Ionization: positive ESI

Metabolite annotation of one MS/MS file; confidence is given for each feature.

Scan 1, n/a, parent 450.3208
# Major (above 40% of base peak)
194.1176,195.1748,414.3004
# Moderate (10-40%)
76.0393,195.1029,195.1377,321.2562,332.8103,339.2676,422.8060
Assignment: [M+H]+ of C26H43NO5: Glycoursodeoxycholic acid, CC(CCC(=O)NCC(=O)O)C1CCC2C3C(O)CC4CC(O)CCC4(C)C3CCC12C, or an isomer much like it. Class: Steroids and steroid derivatives.
Peaks: 414.3004 = C26H40NO3+ (loss of 2 H2O); 339.2676 = C24H35O+; 195.1748 = C13H23O+; 195.1377 = C12H19O2+; 194.1176 = C11H16NO2+; 76.0393 = C2H6NO2+
Ranked candidates for C26H43NO5 [M+H]+: glycodeoxycholic acid, CC(CCC(=O)NCC(=O)O)C1CCC2C3CCC4CC(O)CCC4(C)C3CC(O)C12C 0.30; Glycoursodeoxycholic acid, CC(CCC(=O)NCC(=O)O)C1CCC2C3C(O)CC4CC(O)CCC4(C)C3CCC12C 0.07; Glycohyodeoxycholic acid, CC(CCC(=O)NCC(=O)O)C1CCC2C3CC(O)C4CC(O)CCC4(C)C3CCC12C 0.05; not listed 0.58

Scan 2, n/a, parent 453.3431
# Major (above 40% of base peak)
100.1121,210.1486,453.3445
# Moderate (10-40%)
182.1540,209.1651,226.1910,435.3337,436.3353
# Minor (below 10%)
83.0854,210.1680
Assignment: Ion formula C24H45N4O4+; adduct and structure open. Class: Lactams.
Peaks: 453.3445 = C24H45N4O4+ precursor; 435.3337 = C24H43N4O3+ (loss of H2O); 226.1910 = C12H24N3O+; 210.1486 = C12H20NO2+; 209.1651 = C12H21N2O+; 182.1540 = C11H20NO+; 100.1121 = C6H14N+; 83.0854 = C6H11+

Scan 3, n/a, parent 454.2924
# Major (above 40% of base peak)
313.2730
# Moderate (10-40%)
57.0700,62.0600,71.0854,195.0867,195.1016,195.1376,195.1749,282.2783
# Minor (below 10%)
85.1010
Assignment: Level 3: LPE 16:0 | C21H44NO7P | [M+H]+.
Peaks: 313.2730 = C19H37O3+; 282.2783 = C18H36NO+; 195.1749 = C13H23O+; 195.1376 = C12H19O2+; 195.1016 = C11H15O3+; 85.1010 = C6H13+; 71.0854 = C5H11+; 62.0600 = C2H8NO+; 57.0700 = C4H9+

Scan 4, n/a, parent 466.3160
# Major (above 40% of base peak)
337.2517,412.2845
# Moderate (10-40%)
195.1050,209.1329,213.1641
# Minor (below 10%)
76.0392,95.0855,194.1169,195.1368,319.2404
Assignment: C26H43NO6, [M+H]+: glycocholic acid or an isomer (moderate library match). C1C(O)C2C(CC(O)C3(C)C(C(C)CCC(=O)NCC(=O)O)CCC23)C2(C)CCC(O)CC12. Compound class: Lipids and lipid-like molecules / Steroids and steroid derivatives.
Peaks: 412.2845 = C26H38NO3+ (loss of 3 H2O); 337.2517 = C24H33O+; 213.1641 = C16H21+; 209.1329 = C16H17+; 76.0392 = C2H6NO2+

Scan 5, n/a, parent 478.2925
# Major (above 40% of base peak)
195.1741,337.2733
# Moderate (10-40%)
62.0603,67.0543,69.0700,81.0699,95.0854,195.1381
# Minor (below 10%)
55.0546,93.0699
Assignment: [M+H]+ of LPE 18:2, C23H44NO7P (rule-based lipid annotation).
Peaks: 337.2733 = C21H37O3+; 195.1741 = C13H23O+; 195.1381 = C12H19O2+; 95.0854 = C7H11+; 93.0699 = C7H9+; 81.0699 = C6H9+; 69.0700 = C5H9+; 67.0543 = C5H7+; 62.0603 = C2H8NO+; 55.0546 = C4H7+

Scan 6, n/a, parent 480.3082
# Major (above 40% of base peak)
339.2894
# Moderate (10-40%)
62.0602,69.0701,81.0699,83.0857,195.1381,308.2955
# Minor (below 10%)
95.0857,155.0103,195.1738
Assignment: Level 3: LPE 18:1 | C23H46NO7P | [M+H]+.
Peaks: 339.2894 = C21H39O3+; 308.2955 = C20H38NO+; 195.1738 = C13H23O+; 195.1381 = C12H19O2+; 155.0103 = C3H8O5P+; 95.0857 = C7H11+; 83.0857 = C6H11+; 81.0699 = C6H9+; 69.0701 = C5H9+; 62.0602 = C2H8NO+

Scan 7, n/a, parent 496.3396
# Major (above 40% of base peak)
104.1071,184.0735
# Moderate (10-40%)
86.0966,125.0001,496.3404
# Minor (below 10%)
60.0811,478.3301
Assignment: LPC 16:0, C24H50NO7P, [M+H]+; lysophosphatidylcholine by its class-specific fragments. The spectrum gives chain length, not branching or attachment site.
Peaks: 496.3404 = C24H51NO7P+ precursor; 478.3301 = C24H49NO6P+ (loss of H2O); 184.0735 = C5H15NO4P+; 125.0001 = C2H6O4P+; 104.1071 = C5H14NO+; 86.0966 = C5H12N+; 60.0811 = C3H10N+

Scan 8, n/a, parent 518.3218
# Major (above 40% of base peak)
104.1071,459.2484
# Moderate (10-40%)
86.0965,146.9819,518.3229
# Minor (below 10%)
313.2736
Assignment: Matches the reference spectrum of LPC 16:0: C24H50NO7P, ion [M+Na]+. The spectrum gives chain length, not branching or attachment site. Compound class: lysophosphatidylcholine.
Peaks: 518.3229 = C24H50NNaO7P+ precursor; 459.2484 = C21H41NaO7P+ (loss of C3H9N); 313.2736 = C19H37O3+; 146.9819 = C2H5NaO4P+; 104.1071 = C5H14NO+; 86.0965 = C5H12N+

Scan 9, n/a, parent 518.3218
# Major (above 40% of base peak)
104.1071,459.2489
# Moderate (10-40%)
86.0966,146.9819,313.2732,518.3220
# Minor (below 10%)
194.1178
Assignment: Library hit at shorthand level: LPC 16:0 | C24H50NO7P | [M+Na]+. Compound class: lysophosphatidylcholine.
Peaks: 518.3220 = C24H50NNaO7P+ precursor; 459.2489 = C21H41NaO7P+ (loss of C3H9N); 313.2732 = C19H37O3+; 146.9819 = C2H5NaO4P+; 104.1071 = C5H14NO+; 86.0966 = C5H12N+

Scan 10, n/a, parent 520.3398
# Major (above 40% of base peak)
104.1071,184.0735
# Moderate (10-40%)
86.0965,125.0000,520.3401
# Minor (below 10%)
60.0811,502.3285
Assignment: Fragments are those of a lysophosphatidylcholine. Mass fits LPC 18:2, C26H50NO7P, as [M+H]+.
Peaks: 520.3401 = C26H51NO7P+ precursor; 502.3285 = C26H49NO6P+ (loss of H2O); 184.0735 = C5H15NO4P+; 125.0000 = C2H6O4P+; 104.1071 = C5H14NO+; 86.0965 = C5H12N+; 60.0811 = C3H10N+

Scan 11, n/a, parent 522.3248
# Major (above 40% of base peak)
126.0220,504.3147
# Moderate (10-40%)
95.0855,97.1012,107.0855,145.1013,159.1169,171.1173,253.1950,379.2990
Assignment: Ion formula C29H48NO5S+; adduct and structure open. Class: Steroids and steroid derivatives.
Peaks: 504.3147 = C29H46NO4S+ (loss of H2O); 379.2990 = C27H39O+; 253.1950 = C19H25+; 171.1173 = C13H15+; 159.1169 = C12H15+; 145.1013 = C11H13+; 126.0220 = C2H8NO3S+; 107.0855 = C8H11+; 97.1012 = C7H13+; 95.0855 = C7H11+

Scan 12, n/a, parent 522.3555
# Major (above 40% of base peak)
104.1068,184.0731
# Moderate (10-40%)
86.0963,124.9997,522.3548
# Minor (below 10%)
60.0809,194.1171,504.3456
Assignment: LPC 18:1, C26H52NO7P, [M+H]+; lysophosphatidylcholine by its class-specific fragments.
Peaks: 522.3548 = C26H53NO7P+ precursor; 504.3456 = C26H51NO6P+ (loss of H2O); 194.1171 = C11H16NO2+; 184.0731 = C5H15NO4P+; 124.9997 = C2H6O4P+; 104.1068 = C5H14NO+; 86.0963 = C5H12N+; 60.0809 = C3H10N+

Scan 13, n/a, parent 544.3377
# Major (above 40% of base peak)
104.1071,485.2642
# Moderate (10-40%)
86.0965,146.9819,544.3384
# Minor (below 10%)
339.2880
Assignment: LPC 18:1, C26H52NO7P, [M+Na]+ (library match). The chain is known only by its carbons and double bonds. Belongs to lysophosphatidylcholine.
Peaks: 544.3384 = C26H52NNaO7P+ precursor; 485.2642 = C23H43NaO7P+ (loss of C3H9N); 146.9819 = C2H5NaO4P+; 104.1071 = C5H14NO+; 86.0965 = C5H12N+

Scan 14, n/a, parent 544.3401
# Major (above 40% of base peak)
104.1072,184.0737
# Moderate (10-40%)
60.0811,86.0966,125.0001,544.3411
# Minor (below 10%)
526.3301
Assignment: Level 3: LPC 20:4 | C28H50NO7P | [M+H]+.
Peaks: 544.3411 = C28H51NO7P+ precursor; 526.3301 = C28H49NO6P+ (loss of H2O); 184.0737 = C5H15NO4P+; 125.0001 = C2H6O4P+; 104.1072 = C5H14NO+; 86.0966 = C5H12N+; 60.0811 = C3H10N+
